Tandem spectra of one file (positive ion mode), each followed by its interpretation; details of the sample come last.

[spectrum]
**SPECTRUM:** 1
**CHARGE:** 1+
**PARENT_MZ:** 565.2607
1. 185.091 ... 203 = C8H13N2O3+
2. 207.109 ... 62 = C6H15N4O4+
3. 217.080 ... 50
4. 234.109 ... 78
5. 244.127 ... 151
6. 245.077 ... 75
7. 313.148 ... 72
8. 331.161 ... 999
9. 332.161 ... 156
10. 344.143 ... 48
11. 414.234 ... 55
12. 562.270 ... 434
13. 563.273 ... 200
14. 565.260 ... 714 = C25H37N6O9+ (precursor)
Annotation: Likely formula C25H36N6O9 ([M+H]+, ion C25H37N6O9+). Class: Polypeptides. RT = 1.8 min

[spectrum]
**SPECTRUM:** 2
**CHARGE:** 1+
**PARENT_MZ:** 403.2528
1. 129.102 ... 98 = C6H13N2O+
2. 157.133 ... 214 = C8H17N2O+
3. 185.127 ... 586 = C9H17N2O2+
4. 187.108 ... 530 = C8H15N2O3+
5. 201.123 ... 128 = C9H17N2O3+
6. 217.114 ... 144
7. 219.133 ... 999 = C9H19N2O4+
8. 233.114 ... 93 = C9H17N2O5+
9. 270.179 ... 120 = C13H24N3O3+
10. 284.196 ... 679 = C14H26N3O3+
11. 285.201 ... 91
12. 385.245 ... 117 = C18H33N4O5+
13. 401.223 ... 96
14. 403.253 ... 403 = C18H35N4O6+ (precursor)
Annotation: Likely formula C18H34N4O6 ([M+H]+, ion C18H35N4O6+). Class: Polypeptides. RT = 1.9 min

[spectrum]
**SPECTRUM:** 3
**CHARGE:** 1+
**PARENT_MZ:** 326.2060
1. 110.071 ... 127 = C5H8N3+
2. 116.070 ... 775 = C5H10NO2+
3. 136.078 ... 141
4. 175.119 ... 113
5. 183.149 ... 569 = C10H19N2O+
6. 185.164 ... 188 = C10H21N2O+
7. 197.129 ... 194 = C10H17N2O2+
8. 211.145 ... 999 = C11H19N2O2+
9. 212.142 ... 103 = C15H18N+
10. 213.159 ... 440 = C11H21N2O2+
11. 229.155 ... 127 = C11H21N2O3+
12. 235.142 ... 248 = C13H19N2O2+
13. 244.166 ... 110 = C11H22N3O3+
14. 326.204 ... 670 = C16H28N3O4+ (precursor)
Annotation: Likely formula C16H27N3O4 ([M+H]+, ion C16H28N3O4+). RT = 2.1 min.
Chance of each structure for C16H27N3O4 [M+H]+: Pro-Ile-Pro, CCC(C)C(NC(=O)C1CCCN1)C(=O)N1CCCC1C(=O)O 21%; Pro-Leu-Pro, CC(C)CC(NC(=O)C1CCCN1)C(=O)N1CCCC1C(=O)O 11%; Ile-Pro-Pro, CCC(C)C(N)C(=O)N1CCCC1C(=O)N1CCCC1C(=O)O 7%; other 61%

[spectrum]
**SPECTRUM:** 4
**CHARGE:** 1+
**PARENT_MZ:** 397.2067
1. 116.071 ... 77 = C5H10NO2+
2. 171.113 ... 126 = C8H15N2O2+
3. 183.147 ... 170
4. 201.122 ... 75 = C9H17N2O3+
5. 209.137 ... 60
6. 229.154 ... 999 = C11H21N2O3+
7. 230.155 ... 124
8. 244.127 ... 161 = C10H18N3O4+
9. 266.114 ... 367 = C12H16N3O4+
10. 284.194 ... 204 = C14H26N3O3+
11. 351.202 ... 995 = C17H27N4O4+
12. 352.206 ... 173
13. 379.195 ... 277 = C18H27N4O5+
14. 397.208 ... 527 = C18H29N4O6+ (precursor)
Annotation: Likely formula C18H28N4O6 ([M+H]+, ion C18H29N4O6+). Class: Polypeptides. RT = 2.5 min.
Chance of each structure for C18H28N4O6 [M+H]+: CCC(C)C(NC(=O)C1CCCN1C(=O)CNC(=O)C1CCC(=O)N1)C(=O)O (in silico) 18%; CC(C)CC(NC(=O)C1CCCN1C(=O)CNC(=O)C1CCC(=O)N1)C(=O)O (in silico) 5%; other 77%

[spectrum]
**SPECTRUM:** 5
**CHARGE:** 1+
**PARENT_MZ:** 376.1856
1. 110.071 ... 85 = C5H8N3+
2. 116.069 ... 101 = C5H10NO2+
3. 120.080 ... 999 = C8H10N+
4. 136.075 ... 117 = C8H10NO+
5. 166.086 ... 365 = C9H12NO2+
6. 169.133 ... 281 = C9H17N2O+
7. 197.127 ... 136 = C10H17N2O2+
8. 223.159 ... 94
9. 233.126 ... 232 = C13H17N2O2+
10. 251.151 ... 295
11. 261.122 ... 325 = C14H17N2O3+
12. 263.138 ... 635 = C14H19N2O3+
13. 326.170 ... 225 = C15H24N3O5+
14. 360.192 ... 187
Annotation: Likely formula C19H25N3O5 ([M+H]+, ion C19H26N3O5+). RT = 3.0 min

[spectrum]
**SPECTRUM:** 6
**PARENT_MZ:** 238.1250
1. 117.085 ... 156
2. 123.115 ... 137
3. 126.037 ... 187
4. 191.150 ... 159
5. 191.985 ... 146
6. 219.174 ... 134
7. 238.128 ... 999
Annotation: Unassigned. RT = 4.3 min

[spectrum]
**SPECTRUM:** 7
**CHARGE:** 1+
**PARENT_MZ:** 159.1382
1. 89.060 ... 352
2. 94.951 ... 12
3. 97.062 ... 34
4. 97.994 ... 83
5. 103.059 ... 95
6. 117.098 ... 31
7. 128.953 ... 45
8. 141.128 ... 93 = C9H17O+
9. 151.992 ... 26
10. 159.137 ... 999 = C9H19O2+ (precursor)
Annotation: Likely formula C9H18O2 ([M+H]+, ion C9H19O2+). RT = 5.1 min.
Chance of each structure for C9H18O2 [M+H]+: Pentyl butyrate, CCCCCOC(=O)CCC 32%; Isoamyl butyrate, CCCC(=O)OCCC(C)C 8%; Isoamyl isobutyrate, CC(C)CCOC(=O)C(C)C 6%; other 54%

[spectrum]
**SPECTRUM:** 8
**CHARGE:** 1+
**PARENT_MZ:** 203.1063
1. 105.068 ... 163 = C8H9+
2. 144.080 ... 70
3. 156.136 ... 36
4. 159.081 ... 55 = C11H11O+
5. 161.097 ... 999 = C11H13O+
6. 161.135 ... 55
7. 162.109 ... 42
8. 167.080 ... 61
9. 203.110 ... 112
Annotation: Composition C13H15O2+; not identified further. RT = 6.1 min.
Chance of each structure for C13H14O2 [M+H]+: CC(=O)c1ccc2c(c1)C=CC(C)(C)O2 16%; octadecanoyl-[ACP], C=C(C)C1Cc2cc(C(C)=O)ccc2O1 4%; other 80%

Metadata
Sample origin: Staphylococcus epidermidis
Mass spectrometer: maXis
Preparation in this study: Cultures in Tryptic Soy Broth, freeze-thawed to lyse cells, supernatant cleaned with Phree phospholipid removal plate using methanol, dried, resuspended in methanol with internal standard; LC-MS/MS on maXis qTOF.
Medium: Tryptic Soy Broth
Extract: methanol
Setting: healthy human skin isolate
Material: bacterial culture supernatant extract
Study: Staphylococcus healthy skin isolates
MassIVE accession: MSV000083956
